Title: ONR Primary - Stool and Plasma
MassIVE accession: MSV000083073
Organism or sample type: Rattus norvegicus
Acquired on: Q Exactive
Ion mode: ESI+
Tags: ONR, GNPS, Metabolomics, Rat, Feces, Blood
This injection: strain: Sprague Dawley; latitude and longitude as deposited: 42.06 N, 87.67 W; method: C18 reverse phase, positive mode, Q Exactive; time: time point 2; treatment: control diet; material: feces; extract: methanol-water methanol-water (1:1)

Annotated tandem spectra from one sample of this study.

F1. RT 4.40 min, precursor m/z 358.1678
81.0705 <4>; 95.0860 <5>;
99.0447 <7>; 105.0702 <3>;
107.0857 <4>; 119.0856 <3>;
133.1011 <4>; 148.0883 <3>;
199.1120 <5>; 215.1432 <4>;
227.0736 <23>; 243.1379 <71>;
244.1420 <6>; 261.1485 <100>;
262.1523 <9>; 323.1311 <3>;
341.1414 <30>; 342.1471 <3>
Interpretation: Composition C17H28NO5S+; not identified further.
Peak formulas, by exact mass: 95.0860 C7H11+ | 99.0447 C5H7O2+ | 133.1011 C10H13+ | 199.1120 C14H15O+ loss of C3H13NO4S | 215.1432 C15H19O+ loss of C2H9NO4S | 227.0736 C11H15O3S+ loss of C6H13NO2 | 243.1379 C16H19O2+ loss of CH9NO3S | 261.1485 C16H21O3+ loss of CH7NO2S | 341.1414 C17H25O5S+ loss of NH3

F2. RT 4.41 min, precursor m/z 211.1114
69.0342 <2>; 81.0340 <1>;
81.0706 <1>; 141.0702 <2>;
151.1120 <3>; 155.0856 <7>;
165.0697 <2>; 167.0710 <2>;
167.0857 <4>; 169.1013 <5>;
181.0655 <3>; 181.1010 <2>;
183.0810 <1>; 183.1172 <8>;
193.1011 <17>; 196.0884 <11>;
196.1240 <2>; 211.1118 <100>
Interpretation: Composition C15H15O+; not identified further.
Peak formulas, by exact mass: 69.0342 C4H5O+ loss of C11H10 | 81.0340 C5H5O+ loss of C10H10 | 81.0706 C6H9+ loss of C9H6O | 141.0702 C11H9+ loss of C4H6O | 155.0856 C12H11+ loss of C3H4O | 165.0697 C13H9+ loss of C2H6O | 167.0857 C13H11+ loss of C2H4O | 169.1013 C13H13+ loss of C2H2O | 181.0655 C13H9O+ loss of C2H6 | 181.1010 C14H13+ loss of CH2O | 183.0810 C13H11O+ loss of C2H4 | 183.1172 C14H15+ loss of CO | 193.1011 C15H13+ loss of H2O | 196.0884 C14H12O+• | 211.1118 precursor

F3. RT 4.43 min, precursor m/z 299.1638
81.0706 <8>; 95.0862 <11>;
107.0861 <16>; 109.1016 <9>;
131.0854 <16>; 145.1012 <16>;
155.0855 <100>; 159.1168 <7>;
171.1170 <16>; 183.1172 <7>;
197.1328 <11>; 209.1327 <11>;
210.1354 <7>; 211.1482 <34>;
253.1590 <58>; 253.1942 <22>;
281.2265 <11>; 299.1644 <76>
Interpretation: Composition C19H23O3+; not identified further.
Peak formulas, by exact mass: 81.0706 C6H9+ | 95.0862 C7H11+ | 107.0861 C8H11+ loss of C11H12O3 | 109.1016 C8H13+ loss of C11H10O3 | 131.0854 C10H11+ loss of C9H12O3 | 145.1012 C11H13+ loss of C8H10O3 | 155.0855 C12H11+ loss of C7H12O3 | 159.1168 C12H15+ loss of C7H8O3 | 171.1170 C13H15+ loss of C6H8O3 | 183.1172 C14H15+ loss of C5H8O3 | 197.1328 C15H17+ loss of C4H6O3 | 209.1327 C16H17+ loss of C3H6O3 | 211.1482 C16H19+ loss of C3H4O3 | 253.1590 C18H21O+ loss of CH2O2 | 299.1644 precursor

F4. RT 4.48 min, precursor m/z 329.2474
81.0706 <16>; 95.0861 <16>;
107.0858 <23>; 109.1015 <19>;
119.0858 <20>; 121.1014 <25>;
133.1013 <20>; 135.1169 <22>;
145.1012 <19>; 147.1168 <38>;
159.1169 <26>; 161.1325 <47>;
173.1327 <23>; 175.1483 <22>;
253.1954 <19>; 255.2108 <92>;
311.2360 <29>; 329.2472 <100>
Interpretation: Composition C22H33O2+; not identified further.
Peak formulas, by exact mass: 81.0706 C6H9+ | 95.0861 C7H11+ | 107.0858 C8H11+ | 109.1015 C8H13+ | 119.0858 C9H11+ | 121.1014 C9H13+ | 133.1013 C10H13+ loss of C12H20O2 | 135.1169 C10H15+ loss of C12H18O2 | 145.1012 C11H13+ loss of C11H20O2 | 147.1168 C11H15+ loss of C11H18O2 | 159.1169 C12H15+ loss of C10H18O2 | 161.1325 C12H17+ loss of C10H16O2 | 173.1327 C13H17+ loss of C9H16O2 | 175.1483 C13H19+ loss of C9H14O2 | 253.1954 C19H25+ loss of C3H8O2 | 255.2108 C19H27+ loss of C3H6O2 | 329.2472 precursor

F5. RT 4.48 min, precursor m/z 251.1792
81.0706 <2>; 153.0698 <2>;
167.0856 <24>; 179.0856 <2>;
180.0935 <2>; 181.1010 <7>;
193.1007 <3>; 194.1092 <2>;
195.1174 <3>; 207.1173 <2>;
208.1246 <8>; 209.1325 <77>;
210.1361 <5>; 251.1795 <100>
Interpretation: Composition C19H23+; not identified further.
Peak formulas, by exact mass: 167.0856 C13H11+ loss of C6H12 | 181.1010 C14H13+ loss of C5H10 | 193.1007 C15H13+ loss of C4H10 | 208.1246 C16H16+• | 209.1325 C16H17+ loss of C3H6 | 251.1795 precursor

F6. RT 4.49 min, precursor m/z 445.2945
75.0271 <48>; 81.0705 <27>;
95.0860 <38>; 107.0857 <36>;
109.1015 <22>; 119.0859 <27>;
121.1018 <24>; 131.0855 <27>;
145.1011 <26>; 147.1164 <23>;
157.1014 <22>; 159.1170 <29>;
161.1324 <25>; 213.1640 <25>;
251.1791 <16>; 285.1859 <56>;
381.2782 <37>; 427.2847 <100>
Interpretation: Composition C27H41O5+; not identified further.
Peak formulas, by exact mass: 81.0705 C6H9+ | 95.0860 C7H11+ | 107.0857 C8H11+ | 109.1015 C8H13+ | 119.0859 C9H11+ | 121.1018 C9H13+ | 131.0855 C10H11+ | 145.1011 C11H13+ | 147.1164 C11H15+ | 157.1014 C12H13+ | 159.1170 C12H15+ | 161.1324 C12H17+ | 213.1640 C16H21+ | 251.1791 C19H23+ loss of C8H18O5 | 285.1859 C19H25O2+ loss of C8H16O3 | 381.2782 C26H37O2+ loss of CH2O2 + H2O | 427.2847 C27H39O4+ loss of H2O

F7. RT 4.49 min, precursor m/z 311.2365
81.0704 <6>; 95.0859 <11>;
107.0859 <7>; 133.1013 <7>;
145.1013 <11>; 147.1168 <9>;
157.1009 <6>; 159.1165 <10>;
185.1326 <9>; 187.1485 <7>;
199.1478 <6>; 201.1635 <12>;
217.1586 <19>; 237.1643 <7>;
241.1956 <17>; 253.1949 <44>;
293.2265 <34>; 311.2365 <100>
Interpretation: Composition C22H31O+; not identified further.
Peak formulas, by exact mass: 81.0704 C6H9+ | 95.0859 C7H11+ | 107.0859 C8H11+ | 133.1013 C10H13+ loss of C12H18O | 145.1013 C11H13+ loss of C11H18O | 147.1168 C11H15+ loss of C11H16O | 157.1009 C12H13+ loss of C10H18O | 159.1165 C12H15+ loss of C10H16O | 185.1326 C14H17+ loss of C8H14O | 187.1485 C14H19+ loss of C8H12O | 199.1478 C15H19+ loss of C7H12O | 201.1635 C15H21+ loss of C7H10O | 217.1586 C15H21O+ loss of C7H10 | 237.1643 C18H21+ loss of C4H10O | 241.1956 C18H25+ loss of C4H6O | 253.1949 C19H25+ loss of C3H6O | 293.2265 C22H29+ loss of H2O | 311.2365 precursor

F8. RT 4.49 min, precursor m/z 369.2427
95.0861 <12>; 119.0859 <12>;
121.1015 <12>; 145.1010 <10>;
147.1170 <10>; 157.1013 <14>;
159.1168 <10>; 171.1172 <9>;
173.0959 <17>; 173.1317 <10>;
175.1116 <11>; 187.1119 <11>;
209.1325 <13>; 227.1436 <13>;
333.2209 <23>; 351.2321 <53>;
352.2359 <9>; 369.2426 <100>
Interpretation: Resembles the [M+H-H2O]+ spectrum of a known compound (CC(CCC(=O)O)C1CCC2C3C(=O)CC4CC(=O)CCC4(C)C3CCC12C, m/z 371.2581); the precursor differs by -H2. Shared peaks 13, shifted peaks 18. Ion formula C24H33O3+. Treat the relationship as a lead only.
Peak formulas, by exact mass: 119.0859 C9H11+ | 121.1015 C9H13+ | 145.1010 C11H13+ | 147.1170 C11H15+ | 157.1013 C12H13+ | 159.1168 C12H15+ | 171.1172 C13H15+ loss of C11H18O3 | 173.0959 C12H13O+ loss of C12H20O2 | 175.1116 C12H15O+ loss of C12H18O2 | 187.1119 C13H15O+ loss of C11H18O2 | 209.1325 C16H17+ loss of C8H16O3 | 227.1436 C16H19O+ loss of C8H14O2 | 333.2209 C24H29O+ loss of 2 H2O | 351.2321 C24H31O2+ loss of H2O | 369.2426 precursor

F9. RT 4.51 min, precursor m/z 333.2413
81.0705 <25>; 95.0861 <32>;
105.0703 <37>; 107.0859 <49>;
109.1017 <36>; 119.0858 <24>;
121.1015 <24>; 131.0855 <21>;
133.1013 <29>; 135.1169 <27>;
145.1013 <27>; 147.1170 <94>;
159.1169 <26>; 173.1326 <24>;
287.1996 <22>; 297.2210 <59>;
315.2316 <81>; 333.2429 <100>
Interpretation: C21H33O3+; most likely C21H32O3 as [M+H]+. No structure assigned. Class: Steroids and steroid derivatives.
Peak formulas, by exact mass: 81.0705 C6H9+ | 95.0861 C7H11+ | 105.0703 C8H9+ | 107.0859 C8H11+ | 109.1017 C8H13+ | 119.0858 C9H11+ | 121.1015 C9H13+ | 131.0855 C10H11+ | 133.1013 C10H13+ | 135.1169 C10H15+ loss of C11H18O3 | 145.1013 C11H13+ loss of C10H20O3 | 147.1170 C11H15+ loss of C10H18O3 | 159.1169 C12H15+ loss of C9H18O3 | 173.1326 C13H17+ loss of C8H16O3 | 297.2210 C21H29O+ loss of 2 H2O | 315.2316 C21H31O2+ loss of H2O | 333.2429 precursor
Possible structures for C21H32O3 [M+H]+ (probability): 0.30 Alfaxalone, CC(=O)C1CCC2C3CCC4CC(O)CCC4(C)C3C(=O)CC12C | 0.13 CC(=O)C1=CCC2C3CCC4CC(O)C(O)CC4(C)C3CCC12C | 0.12 21-Hydroxypregnenolone, CC12CCC(O)CC1=CCC1C2CCC2(C)C(C(=O)CO)CCC12 | 0.08 CC(=O)C1CCC2C3CC(O)=C4CC(O)CCC4(C)C3CCC12C | 0.37 other

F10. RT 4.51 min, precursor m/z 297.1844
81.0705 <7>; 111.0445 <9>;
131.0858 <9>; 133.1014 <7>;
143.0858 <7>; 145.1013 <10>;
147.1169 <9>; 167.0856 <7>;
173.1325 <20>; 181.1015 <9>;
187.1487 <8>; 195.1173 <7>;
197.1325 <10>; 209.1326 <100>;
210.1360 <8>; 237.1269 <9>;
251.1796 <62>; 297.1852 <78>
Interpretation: C20H25O2+; most likely C20H24O2 as [M+H]+. No structure assigned.
Peak formulas, by exact mass: 81.0705 C6H9+ | 111.0445 C6H7O2+ loss of C14H18 | 131.0858 C10H11+ loss of C10H14O2 | 133.1014 C10H13+ loss of C10H12O2 | 143.0858 C11H11+ loss of C9H14O2 | 145.1013 C11H13+ loss of C9H12O2 | 147.1169 C11H15+ loss of C9H10O2 | 167.0856 C13H11+ loss of C7H14O2 | 173.1325 C13H17+ loss of C7H8O2 | 181.1015 C14H13+ loss of C6H12O2 | 187.1487 C14H19+ loss of C6H6O2 | 195.1173 C15H15+ loss of C5H10O2 | 197.1325 C15H17+ loss of C5H8O2 | 209.1326 C16H17+ loss of C4H8O2 | 237.1269 C17H17O+ loss of C3H8O | 251.1796 C19H23+ loss of CH2O2 | 297.1852 precursor
Possible structures for C20H24O2 [M+H]+ (probability): 0.44 CC(C)c1ccc2c(c1)CCC1C3=C(CCC21C)C(=O)OC3 | 0.56 other

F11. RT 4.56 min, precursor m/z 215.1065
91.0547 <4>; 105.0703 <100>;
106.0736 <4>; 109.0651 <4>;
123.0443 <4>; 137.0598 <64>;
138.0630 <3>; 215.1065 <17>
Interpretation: Composition C14H15O2+; not identified further. Class: Stilbenes.
Peak formulas, by exact mass: 105.0703 C8H9+ loss of C6H6O2 | 109.0651 C7H9O+ loss of C7H6O | 123.0443 C7H7O2+ loss of C7H8 | 137.0598 C8H9O2+ loss of C6H6 | 215.1065 precursor

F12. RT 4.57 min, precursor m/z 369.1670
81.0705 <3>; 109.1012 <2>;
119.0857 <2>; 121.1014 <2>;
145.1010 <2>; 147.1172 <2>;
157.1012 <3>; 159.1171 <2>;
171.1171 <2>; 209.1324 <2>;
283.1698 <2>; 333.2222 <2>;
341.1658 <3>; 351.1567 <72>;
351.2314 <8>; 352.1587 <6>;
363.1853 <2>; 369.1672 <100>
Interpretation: C20H26NaO5+; most likely C20H26O5 as [M+Na]+. No structure assigned.
Peak formulas, by exact mass: 81.0705 C6H9+ | 351.1567 C20H24NaO4+ loss of H2O | 369.1672 precursor

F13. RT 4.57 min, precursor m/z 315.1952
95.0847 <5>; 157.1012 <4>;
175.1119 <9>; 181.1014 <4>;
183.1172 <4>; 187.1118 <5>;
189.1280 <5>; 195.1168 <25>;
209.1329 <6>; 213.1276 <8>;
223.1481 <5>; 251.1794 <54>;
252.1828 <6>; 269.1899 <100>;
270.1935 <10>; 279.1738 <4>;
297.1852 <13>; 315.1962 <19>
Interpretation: Composition C20H27O3+; not identified further. Class: Prenol lipids.
Peak formulas, by exact mass: 157.1012 C12H13+ loss of C8H14O3 | 175.1119 C12H15O+ loss of C8H12O2 | 187.1118 C13H15O+ loss of C7H12O2 | 189.1280 C13H17O+ loss of C7H10O2 | 195.1168 C15H15+ loss of C5H12O3 | 209.1329 C16H17+ loss of C4H10O3 | 213.1276 C15H17O+ loss of C5H10O2 | 223.1481 C17H19+ loss of C3H8O3 | 251.1794 C19H23+ loss of CH2O2 + H2O | 269.1899 C19H25O+ loss of CH2O2 | 297.1852 C20H25O2+ loss of H2O | 315.1962 precursor

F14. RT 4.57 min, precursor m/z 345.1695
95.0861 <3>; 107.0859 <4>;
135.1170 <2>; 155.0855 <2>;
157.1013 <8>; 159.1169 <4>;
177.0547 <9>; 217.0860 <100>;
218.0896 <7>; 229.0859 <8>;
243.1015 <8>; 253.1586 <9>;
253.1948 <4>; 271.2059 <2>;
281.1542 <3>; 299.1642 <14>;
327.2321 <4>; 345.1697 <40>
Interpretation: Composition C20H25O5+; not identified further. Class: Prenol lipids.
Peak formulas, by exact mass: 107.0859 C8H11+ | 157.1013 C12H13+ loss of C8H12O5 | 177.0547 C10H9O3+ loss of C10H16O2 | 217.0860 C13H13O3+ loss of C7H12O2 | 229.0859 C14H13O3+ loss of C6H12O2 | 243.1015 C15H15O3+ loss of C5H10O2 | 253.1586 C18H21O+ loss of C2H4O4 | 299.1642 C19H23O3+ loss of CH2O2 | 345.1697 precursor

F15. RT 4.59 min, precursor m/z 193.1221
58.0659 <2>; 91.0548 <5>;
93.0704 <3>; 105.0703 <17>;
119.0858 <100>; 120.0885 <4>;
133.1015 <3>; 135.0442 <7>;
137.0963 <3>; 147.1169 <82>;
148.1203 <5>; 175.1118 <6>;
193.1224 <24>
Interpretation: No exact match. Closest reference: Methyl jasmonate, CCC=CCC1C(=O)CCC1CC(=O)OC ([M+H-H2O]+ 207.1380), shifted by -14.0157 (-CH2). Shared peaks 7, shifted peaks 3. That gives C12H17O2+. The formula is firmer than the structure.
Peak formulas, by exact mass: 91.0548 C7H7+ loss of C5H10O2 | 93.0704 C7H9+ loss of C5H8O2 | 105.0703 C8H9+ loss of C4H8O2 | 119.0858 C9H11+ loss of C3H6O2 | 133.1015 C10H13+ loss of C2H4O2 | 147.1169 C11H15+ loss of CH2O2 | 175.1118 C12H15O+ loss of H2O | 193.1224 precursor

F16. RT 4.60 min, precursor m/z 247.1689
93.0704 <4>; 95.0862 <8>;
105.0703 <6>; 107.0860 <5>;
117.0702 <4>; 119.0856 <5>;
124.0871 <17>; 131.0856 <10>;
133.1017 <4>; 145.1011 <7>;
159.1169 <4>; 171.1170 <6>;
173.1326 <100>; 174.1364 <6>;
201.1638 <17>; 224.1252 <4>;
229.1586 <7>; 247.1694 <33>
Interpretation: Composition C16H23O2+; not identified further.
Peak formulas, by exact mass: 93.0704 C7H9+ loss of C9H14O2 | 95.0862 C7H11+ loss of C9H12O2 | 105.0703 C8H9+ loss of C8H14O2 | 107.0860 C8H11+ loss of C8H12O2 | 119.0856 C9H11+ loss of C7H12O2 | 131.0856 C10H11+ loss of C6H12O2 | 145.1011 C11H13+ loss of C5H10O2 | 171.1170 C13H15+ loss of C3H8O2 | 173.1326 C13H17+ loss of C3H6O2 | 201.1638 C15H21+ loss of CH2O2 | 229.1586 C16H21O+ loss of H2O | 247.1694 precursor

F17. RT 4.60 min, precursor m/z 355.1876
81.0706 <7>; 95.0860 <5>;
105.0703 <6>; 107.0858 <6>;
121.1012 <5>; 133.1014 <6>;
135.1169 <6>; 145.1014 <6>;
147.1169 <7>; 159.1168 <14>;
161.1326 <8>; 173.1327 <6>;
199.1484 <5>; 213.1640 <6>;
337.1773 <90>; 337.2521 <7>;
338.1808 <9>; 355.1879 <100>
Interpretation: C20H28NaO4+; most likely C20H28O4 as [M+Na]+. No structure assigned.
Peak formulas, by exact mass: 81.0706 C6H9+ | 95.0860 C7H11+ | 105.0703 C8H9+ | 107.0858 C8H11+ | 121.1012 C9H13+ | 133.1014 C10H13+ | 135.1169 C10H15+ | 145.1014 C11H13+ | 147.1169 C11H15+ | 159.1168 C12H15+ loss of C8H13NaO4 | 161.1326 C12H17+ loss of C8H11NaO4 | 173.1327 C13H17+ loss of C7H11NaO4 | 199.1484 C15H19+ loss of C5H9NaO4 | 213.1640 C16H21+ loss of C4H7NaO4 | 337.1773 C20H26NaO3+ loss of H2O | 355.1879 precursor

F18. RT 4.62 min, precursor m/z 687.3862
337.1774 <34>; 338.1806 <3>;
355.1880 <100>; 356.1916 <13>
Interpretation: Composition C40H56NaO8+; not identified further.
Peak formulas, by exact mass: 337.1774 C20H26NaO3+ | 355.1880 C20H28NaO4+

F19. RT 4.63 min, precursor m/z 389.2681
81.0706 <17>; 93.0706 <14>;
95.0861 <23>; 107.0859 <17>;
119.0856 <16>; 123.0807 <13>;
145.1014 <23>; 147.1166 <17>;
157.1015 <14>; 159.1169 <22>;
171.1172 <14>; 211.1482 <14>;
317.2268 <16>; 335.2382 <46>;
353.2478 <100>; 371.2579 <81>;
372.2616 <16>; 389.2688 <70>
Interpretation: Composition C24H37O4+; not identified further.
Peak formulas, by exact mass: 81.0706 C6H9+ | 93.0706 C7H9+ | 95.0861 C7H11+ | 107.0859 C8H11+ | 119.0856 C9H11+ | 123.0807 C8H11O+ | 145.1014 C11H13+ | 147.1166 C11H15+ | 157.1015 C12H13+ | 159.1169 C12H15+ | 171.1172 C13H15+ | 211.1482 C16H19+ loss of C8H18O4 | 317.2268 C24H29+ loss of H8O4 | 335.2382 C24H31O+ loss of 3 H2O | 353.2478 C24H33O2+ loss of 2 H2O | 371.2579 C24H35O3+ loss of H2O | 389.2688 precursor

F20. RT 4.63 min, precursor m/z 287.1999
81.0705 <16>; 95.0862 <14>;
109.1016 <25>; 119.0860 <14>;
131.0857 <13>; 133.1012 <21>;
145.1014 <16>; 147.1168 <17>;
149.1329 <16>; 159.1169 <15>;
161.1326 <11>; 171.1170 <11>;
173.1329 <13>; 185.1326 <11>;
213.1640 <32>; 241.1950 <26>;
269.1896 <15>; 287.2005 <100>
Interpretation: Composition C19H27O2+; not identified further.
Peak formulas, by exact mass: 81.0705 C6H9+ | 95.0862 C7H11+ loss of C12H16O2 | 109.1016 C8H13+ loss of C11H14O2 | 119.0860 C9H11+ loss of C10H16O2 | 131.0857 C10H11+ loss of C9H16O2 | 133.1012 C10H13+ loss of C9H14O2 | 145.1014 C11H13+ loss of C8H14O2 | 147.1168 C11H15+ loss of C8H12O2 | 149.1329 C11H17+ loss of C8H10O2 | 159.1169 C12H15+ loss of C7H12O2 | 161.1326 C12H17+ loss of C7H10O2 | 171.1170 C13H15+ loss of C6H12O2 | 173.1329 C13H17+ loss of C6H10O2 | 185.1326 C14H17+ loss of C5H10O2 | 213.1640 C16H21+ loss of C3H6O2 | 241.1950 C18H25+ loss of CH2O2 | 269.1896 C19H25O+ loss of H2O | 287.2005 precursor

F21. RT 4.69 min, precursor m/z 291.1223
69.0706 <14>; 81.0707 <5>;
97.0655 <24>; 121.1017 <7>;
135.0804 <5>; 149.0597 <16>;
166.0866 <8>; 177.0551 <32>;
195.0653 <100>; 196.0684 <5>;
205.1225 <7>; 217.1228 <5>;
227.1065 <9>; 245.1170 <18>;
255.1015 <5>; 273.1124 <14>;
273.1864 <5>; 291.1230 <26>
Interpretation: C16H19O5+; most likely C16H18O5 as [M+H]+. No structure assigned.
Peak formulas, by exact mass: 69.0706 C5H9+ | 81.0707 C6H9+ | 97.0655 C6H9O+ loss of C10H10O4 | 121.1017 C9H13+ loss of C7H6O5 | 135.0804 C9H11O+ loss of C7H8O4 | 149.0597 C9H9O2+ loss of C7H10O3 | 177.0551 C10H9O3+ loss of C6H10O2 | 195.0653 C10H11O4+ loss of C6H8O | 205.1225 C13H17O2+ loss of C3H2O3 | 217.1228 C14H17O2+ loss of C2H2O3 | 227.1065 C15H15O2+ loss of CH2O2 + H2O | 245.1170 C15H17O3+ loss of CH2O2 | 255.1015 C16H15O3+ loss of 2 H2O | 273.1124 C16H17O4+ loss of H2O | 291.1230 precursor

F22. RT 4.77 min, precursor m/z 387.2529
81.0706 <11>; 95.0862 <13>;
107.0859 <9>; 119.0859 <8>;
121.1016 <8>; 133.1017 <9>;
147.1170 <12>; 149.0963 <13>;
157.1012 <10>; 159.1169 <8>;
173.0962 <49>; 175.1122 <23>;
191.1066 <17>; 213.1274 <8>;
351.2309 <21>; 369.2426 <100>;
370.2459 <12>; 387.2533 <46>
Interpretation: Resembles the [M+H-2H2O]+ spectrum of Muricholic acid (CC(CCC(=O)O)C1CCC2C3C(O)C(O)C4CC(O)CCC4(C)C3CCC12C, m/z 373.2737); the precursor differs by +O -H2. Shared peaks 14, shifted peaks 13. Ion formula C24H35O4+. The link is tentative.
Peak formulas, by exact mass: 81.0706 C6H9+ | 95.0862 C7H11+ | 107.0859 C8H11+ | 119.0859 C9H11+ | 121.1016 C9H13+ | 133.1017 C10H13+ | 147.1170 C11H15+ | 149.0963 C10H13O+ | 157.1012 C12H13+ | 159.1169 C12H15+ | 173.0962 C12H13O+ | 175.1122 C12H15O+ | 191.1066 C12H15O2+ loss of C12H20O2 | 213.1274 C15H17O+ loss of C9H18O3 | 369.2426 C24H33O3+ loss of H2O | 387.2533 precursor

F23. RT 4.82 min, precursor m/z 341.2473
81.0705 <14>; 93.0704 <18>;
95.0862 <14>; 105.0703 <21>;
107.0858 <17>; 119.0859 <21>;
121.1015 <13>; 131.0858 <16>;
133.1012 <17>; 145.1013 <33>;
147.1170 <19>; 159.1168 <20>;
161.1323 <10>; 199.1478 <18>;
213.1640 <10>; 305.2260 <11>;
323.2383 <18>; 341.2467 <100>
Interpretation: Composition C23H33O2+; not identified further.
Peak formulas, by exact mass: 81.0705 C6H9+ | 93.0704 C7H9+ | 95.0862 C7H11+ | 105.0703 C8H9+ | 107.0858 C8H11+ | 119.0859 C9H11+ | 121.1015 C9H13+ | 131.0858 C10H11+ | 133.1012 C10H13+ | 145.1013 C11H13+ loss of C12H20O2 | 147.1170 C11H15+ loss of C12H18O2 | 159.1168 C12H15+ loss of C11H18O2 | 161.1323 C12H17+ loss of C11H16O2 | 199.1478 C15H19+ loss of C8H14O2 | 213.1640 C16H21+ loss of C7H12O2 | 305.2260 C23H29+ loss of 2 H2O | 323.2383 C23H31O+ loss of H2O | 341.2467 precursor

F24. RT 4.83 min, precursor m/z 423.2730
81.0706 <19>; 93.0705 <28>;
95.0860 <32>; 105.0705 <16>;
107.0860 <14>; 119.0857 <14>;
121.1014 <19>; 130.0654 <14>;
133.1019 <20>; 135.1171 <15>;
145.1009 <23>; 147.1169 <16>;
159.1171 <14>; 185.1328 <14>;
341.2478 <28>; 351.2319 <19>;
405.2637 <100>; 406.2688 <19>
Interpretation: C24H39O6+; most likely C24H38O6 as [M+H]+. No structure assigned.
Peak formulas, by exact mass: 81.0706 C6H9+ | 93.0705 C7H9+ | 95.0860 C7H11+ | 105.0705 C8H9+ | 107.0860 C8H11+ | 119.0857 C9H11+ | 121.1014 C9H13+ | 133.1019 C10H13+ | 135.1171 C10H15+ | 145.1009 C11H13+ | 147.1169 C11H15+ | 159.1171 C12H15+ | 185.1328 C14H17+ | 341.2478 C23H33O2+ loss of CH6O4 | 351.2319 C24H31O2+ loss of H8O4 | 405.2637 C24H37O5+ loss of H2O

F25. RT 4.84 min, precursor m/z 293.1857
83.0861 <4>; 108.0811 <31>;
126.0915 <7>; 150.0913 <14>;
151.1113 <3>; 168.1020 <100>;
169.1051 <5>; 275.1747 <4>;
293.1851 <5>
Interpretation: Composition C16H25N2O3+; not identified further.
Peak formulas, by exact mass: 108.0811 C7H10N+ loss of C9H15NO3 | 126.0915 C7H12NO+ loss of C9H13NO2 | 150.0913 C9H12NO+ loss of C7H13NO2 | 168.1020 C9H14NO2+ loss of C7H11NO | 293.1851 precursor

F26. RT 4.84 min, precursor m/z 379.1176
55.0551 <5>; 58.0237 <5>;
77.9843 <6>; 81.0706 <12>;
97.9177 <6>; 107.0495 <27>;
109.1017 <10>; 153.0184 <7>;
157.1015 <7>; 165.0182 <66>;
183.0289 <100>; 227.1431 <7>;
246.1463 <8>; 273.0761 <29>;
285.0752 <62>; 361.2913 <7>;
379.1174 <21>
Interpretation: C22H19O6+; most likely C22H18O6 as [M+H]+. No structure assigned. Class: Diarylheptanoids.
Peak formulas, by exact mass: 55.0551 C4H7+ | 81.0706 C6H9+ | 107.0495 C7H7O+ | 153.0184 C7H5O4+ | 157.1015 C12H13+ | 165.0182 C8H5O4+ | 183.0289 C8H7O5+ loss of C14H12O | 273.0761 C15H13O5+ loss of C7H6O | 379.1174 precursor
Possible structures for C22H18O6 [M+H]+ (probability): 0.13 Phelligrin A, O=C1CC(c2ccc(O)cc2)Oc2cc(O)c(Cc3ccccc3O)c(O)c21 | 0.04 O=C1CC(c2ccc(O)cc2)Oc2c(Cc3ccccc3O)c(O)cc(O)c21 (in silico) | 0.83 other

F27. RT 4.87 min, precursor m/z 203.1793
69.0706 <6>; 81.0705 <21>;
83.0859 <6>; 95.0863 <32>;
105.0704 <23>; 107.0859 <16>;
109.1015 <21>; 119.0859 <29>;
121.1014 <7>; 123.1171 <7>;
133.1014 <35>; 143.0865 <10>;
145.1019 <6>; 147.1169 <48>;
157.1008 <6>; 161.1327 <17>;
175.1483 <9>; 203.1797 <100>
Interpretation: Composition C15H23+; not identified further.
Peak formulas, by exact mass: 69.0706 C5H9+ loss of C10H14 | 81.0705 C6H9+ loss of C9H14 | 83.0859 C6H11+ loss of C9H12 | 95.0863 C7H11+ loss of C8H12 | 105.0704 C8H9+ loss of C7H14 | 107.0859 C8H11+ loss of C7H12 | 109.1015 C8H13+ loss of C7H10 | 119.0859 C9H11+ loss of C6H12 | 121.1014 C9H13+ loss of C6H10 | 123.1171 C9H15+ loss of C6H8 | 133.1014 C10H13+ loss of C5H10 | 145.1019 C11H13+ loss of C4H10 | 147.1169 C11H15+ loss of C4H8 | 161.1327 C12H17+ loss of C3H6 | 175.1483 C13H19+ loss of C2H4 | 203.1797 precursor

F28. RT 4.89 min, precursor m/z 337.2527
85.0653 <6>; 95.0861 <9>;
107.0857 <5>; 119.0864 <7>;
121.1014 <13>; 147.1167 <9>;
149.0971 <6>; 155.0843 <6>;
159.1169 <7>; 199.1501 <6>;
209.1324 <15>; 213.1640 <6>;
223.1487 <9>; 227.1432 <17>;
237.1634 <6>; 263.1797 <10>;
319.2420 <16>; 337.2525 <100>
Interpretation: Best ion formula, uncertain: C24H33O+.
Peak formulas, by exact mass: 85.0653 C5H9O+ | 95.0861 C7H11+ | 107.0857 C8H11+ | 119.0864 C9H11+ | 121.1014 C9H13+ | 147.1167 C11H15+ loss of C13H18O | 149.0971 C10H13O+ loss of C14H20 | 159.1169 C12H15+ loss of C12H18O | 209.1324 C16H17+ loss of C8H16O | 213.1640 C16H21+ loss of C8H12O | 223.1487 C17H19+ loss of C7H14O | 227.1432 C16H19O+ loss of C8H14 | 237.1634 C18H21+ loss of C6H12O | 263.1797 C20H23+ loss of C4H10O | 319.2420 C24H31+ loss of H2O | 337.2525 precursor

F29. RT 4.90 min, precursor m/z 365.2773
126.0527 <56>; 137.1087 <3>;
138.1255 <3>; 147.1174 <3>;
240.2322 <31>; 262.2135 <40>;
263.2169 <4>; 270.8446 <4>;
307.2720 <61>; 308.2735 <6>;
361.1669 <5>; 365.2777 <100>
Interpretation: [M+Na]+ of C19H38N2O3: Lauramidopropyl betaine, CCCCCCCCCCCC(=O)NCCC[N+](C)(C)CC(=O)[O-], or an isomer much like it. Class: Carboxylic acids and derivatives.
Peak formulas, by exact mass: 126.0527 C4H9NNaO2+ | 138.1255 C7H17NNa+ | 147.1174 C11H15+ | 240.2322 C15H30NO+ loss of C4H8NNaO2 | 307.2720 C17H36N2NaO+ loss of C2H2O2 | 365.2777 precursor
Possible structures for C19H38N2O3 [M+Na]+ (probability): 0.93 Lauramidopropyl betaine, CCCCCCCCCCCC(=O)NCCC[N+](C)(C)CC(=O)[O-] | 0.07 other
